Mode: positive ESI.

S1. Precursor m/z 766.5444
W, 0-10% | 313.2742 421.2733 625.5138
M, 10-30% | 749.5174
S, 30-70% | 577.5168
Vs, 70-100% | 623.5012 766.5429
No annotation. RT = 345 s

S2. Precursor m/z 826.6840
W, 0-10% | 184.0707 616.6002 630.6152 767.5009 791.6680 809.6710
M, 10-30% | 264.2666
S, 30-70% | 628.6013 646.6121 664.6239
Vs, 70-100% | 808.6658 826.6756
Ion C48H92NO9+, likely [M+H]+ of C48H91NO9; structure open. RT = 458 s.
Peaks: 264.2666 C18H34N+; 616.6002 C41H78NO2+; 628.6013 C42H78NO2+; 646.6121 C42H80NO3+; 664.6239 C42H82NO4+; 808.6658 C48H90NO8+; 826.6756 C48H92NO9+ (precursor)

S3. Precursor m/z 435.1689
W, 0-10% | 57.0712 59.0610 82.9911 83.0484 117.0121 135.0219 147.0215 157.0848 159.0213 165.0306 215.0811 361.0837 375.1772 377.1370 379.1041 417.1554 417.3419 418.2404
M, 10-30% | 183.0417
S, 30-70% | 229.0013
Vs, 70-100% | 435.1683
Ion C19H33O7P2+, likely [M+H]+ of C19H32O7P2; structure open. Likely class: Benzene and substituted derivatives. RT = 103 s.
Chance of each structure for C19H32O7P2 [M+H]+: 20% CC(C)(C)c1ccc(OP2OCC(CO)(COP(O)O)CO2)c(C(C)(C)C)c1 (in silico); 80% other
Peaks: 83.0484 C5H7O+; 165.0306 C5H10O4P+; 229.0013 C5H11O6P2+; 379.1041 C15H25O7P2+; 417.1554 C19H31O6P2+; 435.1683 C19H33O7P2+ (precursor)

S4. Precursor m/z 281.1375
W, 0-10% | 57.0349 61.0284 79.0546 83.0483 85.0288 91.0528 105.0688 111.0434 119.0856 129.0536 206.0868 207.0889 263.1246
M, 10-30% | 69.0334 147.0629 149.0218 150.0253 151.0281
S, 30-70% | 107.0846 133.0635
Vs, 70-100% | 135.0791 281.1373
The ion is C15H21O5+. RT = 44 s.
Peaks: 69.0334 C4H5O+; 83.0483 C5H7O+; 85.0288 C4H5O2+; 91.0528 C7H7+; 105.0688 C8H9+; 107.0846 C8H11+; 111.0434 C6H7O2+; 119.0856 C9H11+; 129.0536 C6H9O3+; 133.0635 C9H9O+; 135.0791 C9H11O+; 149.0218 C8H5O3+; 281.1373 C15H21O5+ (precursor)

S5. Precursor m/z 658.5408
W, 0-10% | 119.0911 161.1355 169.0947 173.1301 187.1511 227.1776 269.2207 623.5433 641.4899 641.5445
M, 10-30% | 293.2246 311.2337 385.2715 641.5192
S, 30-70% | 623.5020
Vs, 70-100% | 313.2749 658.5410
The ion is C41H72NO5+. Likely class: Glycerolipids. RT = 451 s.
Peaks: 293.2246 C22H29+; 311.2337 C22H31O+; 385.2715 C25H37O3+; 623.5020 C41H67O4+; 658.5410 C41H72NO5+ (precursor)

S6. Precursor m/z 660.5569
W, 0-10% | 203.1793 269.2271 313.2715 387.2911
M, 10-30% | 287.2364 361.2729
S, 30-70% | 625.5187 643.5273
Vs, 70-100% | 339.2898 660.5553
DG 18:1_20:4, C41H70O5, [M+NH4]+; diacylglycerol by its class-specific fragments. RT = 461 s.
Peaks: 203.1793 C15H23+; 269.2271 C20H29+; 287.2364 C20H31O+; 313.2715 C19H37O3+; 339.2898 C21H39O3+; 361.2729 C23H37O3+; 625.5187 C41H69O4+; 643.5273 C41H71O5+; 660.5553 C41H74NO5+ (precursor)

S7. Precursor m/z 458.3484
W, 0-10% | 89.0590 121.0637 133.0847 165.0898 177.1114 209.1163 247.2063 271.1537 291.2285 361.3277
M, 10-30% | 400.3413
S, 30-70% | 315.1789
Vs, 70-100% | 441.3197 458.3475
Ion C25H48NO6+, likely [M+NH4]+ of C25H44O6; structure open. Likely class: Benzene and substituted derivatives. RT = 97 s.
Chance of each structure for C25H44O6 [M+NH4]+: 50% CCCCCCC(C)(C)c1ccc(OCCOCCOCCOCCOCCO)cc1; 6% CCCCCCCCCc1ccc(OCCOCCOCCOCCOCCO)cc1; 4% CCC(C)CCC(CC)c1ccc(OCCOCCOCCOCCOCCO)cc1; 4% CCCCCC(C)(CC)c1ccc(OCCOCCOCCOCCOCCO)cc1; 36% other
Peaks: 121.0637 C8H9O+; 165.0898 C10H13O2+; 209.1163 C12H17O3+; 247.2063 C17H27O+; 315.1789 C16H27O6+; 361.3277 C21H45O4+; 400.3413 C23H46NO4+; 441.3197 C25H45O6+; 458.3475 C25H48NO6+ (precursor)

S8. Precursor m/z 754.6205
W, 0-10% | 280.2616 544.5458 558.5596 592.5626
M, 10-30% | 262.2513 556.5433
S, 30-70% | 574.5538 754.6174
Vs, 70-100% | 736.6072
The ion is C44H84NO8+. Likely class: Sphingolipids. RT = 419 s.
Peaks: 262.2513 C18H32N+; 556.5433 C38H70NO+; 574.5538 C38H72NO2+; 592.5626 C38H74NO3+; 736.6072 C44H82NO7+; 754.6174 C44H84NO8+ (precursor)

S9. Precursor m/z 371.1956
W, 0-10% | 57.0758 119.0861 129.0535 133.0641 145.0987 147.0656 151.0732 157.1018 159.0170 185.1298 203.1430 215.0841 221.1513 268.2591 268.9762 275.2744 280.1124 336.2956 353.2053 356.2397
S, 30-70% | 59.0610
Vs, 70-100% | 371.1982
The ion is C21H27N2O4+. This ion alone may not settle the call. RT = 68 s.
Peaks: 59.0610 C2H7N2+; 119.0861 C9H11+; 129.0535 C6H9O3+; 157.1018 C12H13+; 203.1430 C14H19O+; 371.1982 C21H27N2O4+ (precursor)

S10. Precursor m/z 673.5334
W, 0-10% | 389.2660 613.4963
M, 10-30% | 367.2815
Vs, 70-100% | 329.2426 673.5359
Unknown. RT = 192 s

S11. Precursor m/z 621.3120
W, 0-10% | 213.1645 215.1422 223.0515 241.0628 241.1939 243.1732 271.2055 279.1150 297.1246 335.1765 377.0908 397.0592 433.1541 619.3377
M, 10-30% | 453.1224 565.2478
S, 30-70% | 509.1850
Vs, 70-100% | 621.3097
Ion C33H51O7P2+, likely [M+H]+ of C33H50O7P2; structure open. Likely class: Benzene and substituted derivatives. RT = 276 s.
Chance of each structure for C33H50O7P2 [M+H]+: 30% CC(C)(C)c1ccc(OP2OCC3(CO2)COP(=O)(Oc2ccc(C(C)(C)C)cc2C(C)(C)C)OC3)c(C(C)(C)C)c1; 4% CC(C)(C)c1ccc(OP2(=O)OCC3(CO2)COP(=O)(c2ccc(C(C)(C)C)cc2C(C)(C)C)OC3)c(C(C)(C)C)c1 (in silico); 66% other
Peaks: 215.1422 C15H19O+; 223.0515 C11H12O3P+; 271.2055 C19H27O+; 397.0592 C17H19O7P2+; 433.1541 C19H31O7P2+; 453.1224 C21H27O7P2+; 509.1850 C25H35O7P2+; 565.2478 C29H43O7P2+; 621.3097 C33H51O7P2+ (precursor)

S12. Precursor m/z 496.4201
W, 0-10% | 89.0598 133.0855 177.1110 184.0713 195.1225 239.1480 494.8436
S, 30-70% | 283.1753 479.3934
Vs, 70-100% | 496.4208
Ion C26H58NO7+, likely [M+NH4]+ of C26H54O7; structure open. Likely class: Organooxygen compounds. RT = 154 s.
Chance of each structure for C26H54O7 [M+NH4]+: 30% 3,6,9,12,15,18-Hexaoxadotriacontan-1-ol, CCCCCCCCCCCCCCOCCOCCOCCOCCOCCOCCO; 7% CCCCCCCCCCCCC(C)OCCOCCOCCOCCOCCOCCO (in silico); 63% other
Peaks: 283.1753 C12H27O7+; 479.3934 C26H55O7+; 496.4208 C26H58NO7+ (precursor)

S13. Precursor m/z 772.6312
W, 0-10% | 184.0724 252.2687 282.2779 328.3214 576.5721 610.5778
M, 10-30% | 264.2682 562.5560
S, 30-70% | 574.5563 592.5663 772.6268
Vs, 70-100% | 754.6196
Lipid HexCer 38:1;O3 (C44H85NO9, [M+H]+); chains and positions are not fixed. RT = 432 s.
Peaks: 252.2687 C17H34N+; 264.2682 C18H34N+; 562.5560 C37H72NO2+; 574.5563 C38H72NO2+; 576.5721 C38H74NO2+; 592.5663 C38H74NO3+; 610.5778 C38H76NO4+; 754.6196 C44H84NO8+; 772.6268 C44H86NO9+ (precursor)

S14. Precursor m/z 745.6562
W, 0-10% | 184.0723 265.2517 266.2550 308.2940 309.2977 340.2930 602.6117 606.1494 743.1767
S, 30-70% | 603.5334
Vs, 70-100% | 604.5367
Unknown. RT = 419 s

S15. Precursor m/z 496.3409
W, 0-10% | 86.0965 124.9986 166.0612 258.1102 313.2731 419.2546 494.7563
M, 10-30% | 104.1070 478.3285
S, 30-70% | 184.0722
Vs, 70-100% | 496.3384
LPC 16:0, C24H50NO7P, [M+H]+; lysophosphatidylcholine by its class-specific fragments. Branching and the place of the chain on the backbone are not determined. RT = 98 s.
Peaks: 86.0965 C5H12N+; 104.1070 C5H14NO+; 124.9986 C2H6O4P+; 184.0722 C5H15NO4P+; 313.2731 C19H37O3+; 478.3285 C24H49NO6P+; 496.3384 C24H51NO7P+ (precursor)

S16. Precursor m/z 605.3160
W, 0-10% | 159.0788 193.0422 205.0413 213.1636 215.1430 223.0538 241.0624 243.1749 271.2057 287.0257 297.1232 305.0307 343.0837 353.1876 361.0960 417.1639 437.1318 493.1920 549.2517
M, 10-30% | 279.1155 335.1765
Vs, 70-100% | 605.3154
Neutral formula C33H50O6P2 ([M+H]+); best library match Bis (2,4-di-tert-butylphenyl) pentaerythritol diphosphite, SMILES CC(C)(C)c1ccc(OP2OCC3(CO2)COP(Oc2ccc(C(C)(C)C)cc2C(C)(C)C)OC3)c(C(C)(C)C)c1. RT = 444 s.
Peaks: 159.0788 C11H11O+; 213.1636 C16H21+; 215.1430 C15H19O+; 243.1749 C17H23O+; 271.2057 C19H27O+; 335.1765 C19H28O3P+; 605.3154 C33H51O6P2+ (precursor)

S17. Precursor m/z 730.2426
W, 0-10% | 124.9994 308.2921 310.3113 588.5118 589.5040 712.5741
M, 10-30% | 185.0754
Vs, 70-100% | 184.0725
Unassigned. RT = 375 s

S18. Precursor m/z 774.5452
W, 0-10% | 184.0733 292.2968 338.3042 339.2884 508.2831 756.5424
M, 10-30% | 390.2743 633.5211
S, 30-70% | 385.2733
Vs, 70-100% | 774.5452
Ion C45H77NO7P+, likely [M+H]+ of C45H76NO7P; structure open. Likely class: Glycerophospholipids. RT = 407 s.
Peaks: 339.2884 C21H39O3+; 385.2733 C25H37O3+; 390.2743 C20H41NO4P+; 508.2831 C27H43NO6P+; 633.5211 C43H69O3+; 774.5452 C45H77NO7P+ (precursor)

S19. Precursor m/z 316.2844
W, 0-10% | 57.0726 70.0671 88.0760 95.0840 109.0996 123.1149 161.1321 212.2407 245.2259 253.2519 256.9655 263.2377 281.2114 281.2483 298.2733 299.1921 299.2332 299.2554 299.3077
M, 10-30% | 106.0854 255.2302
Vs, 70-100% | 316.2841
The ion is C18H38NO3+. Likely class: Fatty Acyls. RT = 87 s.
Peaks: 88.0760 C4H10NO+; 106.0854 C4H12NO2+; 245.2259 C18H29+; 255.2302 C16H31O2+; 263.2377 C18H31O+; 281.2483 C18H33O2+; 298.2733 C18H36NO2+; 299.2554 C18H35O3+; 316.2841 C18H38NO3+ (precursor)

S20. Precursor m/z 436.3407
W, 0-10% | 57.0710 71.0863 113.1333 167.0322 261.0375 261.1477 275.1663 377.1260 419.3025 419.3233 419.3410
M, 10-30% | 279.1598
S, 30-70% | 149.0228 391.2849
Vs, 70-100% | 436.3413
Ion C26H46NO4+, likely [M+NH4]+ of C26H42O4; structure open. Likely class: Benzene and substituted derivatives. RT = 316 s.
Peaks: 149.0228 C8H5O3+; 167.0322 C8H7O4+; 279.1598 C16H23O4+; 391.2849 C24H39O4+; 436.3413 C26H46NO4+ (precursor)

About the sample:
Organism: Mus musculus
Material: sciatic nerve
Strain: C57BL/6
Time: 24 weeks of age
Treatment: high-fat diet plus streptozotocin
Study: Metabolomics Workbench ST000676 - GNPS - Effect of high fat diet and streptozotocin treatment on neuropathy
